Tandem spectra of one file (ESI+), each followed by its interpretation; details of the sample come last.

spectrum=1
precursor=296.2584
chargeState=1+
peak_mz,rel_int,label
256.263,999,
109.102,497,C8H13+
279.232,471,C18H31O2+
57.071,279,C4H9+
95.086,263,C7H11+
69.071,224,C5H9+
127.112,212,C8H15O+
149.133,206,C11H17+
137.096,183,
121.101,182,
81.071,173,C6H9+
123.117,159,
135.117,152,
83.086,127,C6H11+
67.055,125,C5H7+
107.086,124,C8H11+
169.122,106,C10H17O2+
261.221,93,C18H29O+
123.081,89,
233.226,87,C17H29+
137.132,81,C10H17+
111.081,77,C7H11O+
Interpretation: Composition C18H34NO2+; not identified further. (p = 1.00). Retention time: 11.0 min.

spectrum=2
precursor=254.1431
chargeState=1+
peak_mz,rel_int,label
198.081,999,C7H12N5S+ (piece *Nc1nc(NC2CC2)nc(SC)n1)
254.143,566,precursor
95.086,116,C7H11+
109.102,113,C8H13+
123.081,104,
57.071,92,C4H9+ (piece *C(C)(C)C)
69.071,88,C5H9+
83.086,84,C6H11+
81.071,74,C6H9+
121.101,72,
197.117,67,
107.086,63,C8H11+
123.117,55,
137.096,53,
111.081,50,
199.084,49,
97.065,48,
113.060,47,
67.055,43,C5H7+
214.216,41,
135.117,40,
195.102,40,
Interpretation: Best structure, with high confidence: Irgarol, CSc1nc(NC2CC2)nc(NC(C)(C)C)n1 (C11H19N5S, [M+H]+). (p = 1.00). Retention time: 11.0 min.
Ranked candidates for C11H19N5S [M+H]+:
  Irgarol, CSc1nc(NC2CC2)nc(NC(C)(C)C)n1: 1.00
  other: 0.00

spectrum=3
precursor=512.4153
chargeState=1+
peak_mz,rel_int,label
89.060,999,C4H9O2+
133.086,672,C6H13O3+
327.201,366,C14H31O8+
177.112,165,C8H17O4+
109.102,71,C8H13+
123.081,63,
95.086,50,C7H11+
107.071,49,C4H11O3+
83.086,46,C6H11+
69.071,43,C5H9+
97.065,43,C6H9O+
328.205,41,
Interpretation: Likely formula C26H54O8 ([M+NH4]+, ion C26H58NO8+). Likely class: Organooxygen compounds. (p = 0.92). Retention time: 11.1 min.
Ranked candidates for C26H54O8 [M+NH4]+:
  Dodecylheptaglycol, CCCCCCCCCCCCOCCOCCOCCOCCOCCOCCOCCO: 0.30
  CCCCCCCCCCC(C)OCCOCCOCCOCCOCCOCCOCCO (in silico): 0.05
  other: 0.65

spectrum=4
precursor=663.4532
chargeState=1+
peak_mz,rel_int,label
495.266,999,C30H40O4P+
439.204,593,C26H32O4P+
551.329,464,C34H48O4P+
383.141,387,C22H24O4P+
607.391,345,C38H56O4P+
327.078,166,
496.269,163,
663.458,133,precursor
57.071,116,
440.207,92,
552.333,75,
608.395,62,
384.145,42,
Interpretation: C42H63O4P, seen as [M+H]+. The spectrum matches Tris(2,4-di-tert-butylphenyl)phosphate, CC(C)(C)c1ccc(OP(=O)(Oc2ccc(C(C)(C)C)cc2C(C)(C)C)Oc2ccc(C(C)(C)C)cc2C(C)(C)C)c(C(C)(C)C)c1 (MSI level 2). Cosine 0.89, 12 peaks. Retention time: 11.1 min.

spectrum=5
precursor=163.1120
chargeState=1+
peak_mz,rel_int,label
163.112,999,precursor
121.065,912,C8H9O+
121.101,356,
107.086,318,C8H11+
145.101,264,C11H13+
135.081,154,C9H11O+
131.086,150,C10H11+
93.071,131,C7H9+
105.070,116,C8H9+
91.055,97,C7H7+
135.117,95,
69.071,94,C5H9+
117.070,54,C9H9+
122.068,54,
119.086,51,C9H11+
79.055,50,C6H7+
95.086,48,C7H11+
81.071,48,C6H9+
130.078,41,
123.081,41,
145.065,38,
Interpretation: Composition C11H15O+; not identified further. (p = 1.00). Retention time: 11.1 min.

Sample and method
Source given for the study: environmental samples
Run details: extract: PPL solid-phase extraction; method: laboratory 12
Dataset: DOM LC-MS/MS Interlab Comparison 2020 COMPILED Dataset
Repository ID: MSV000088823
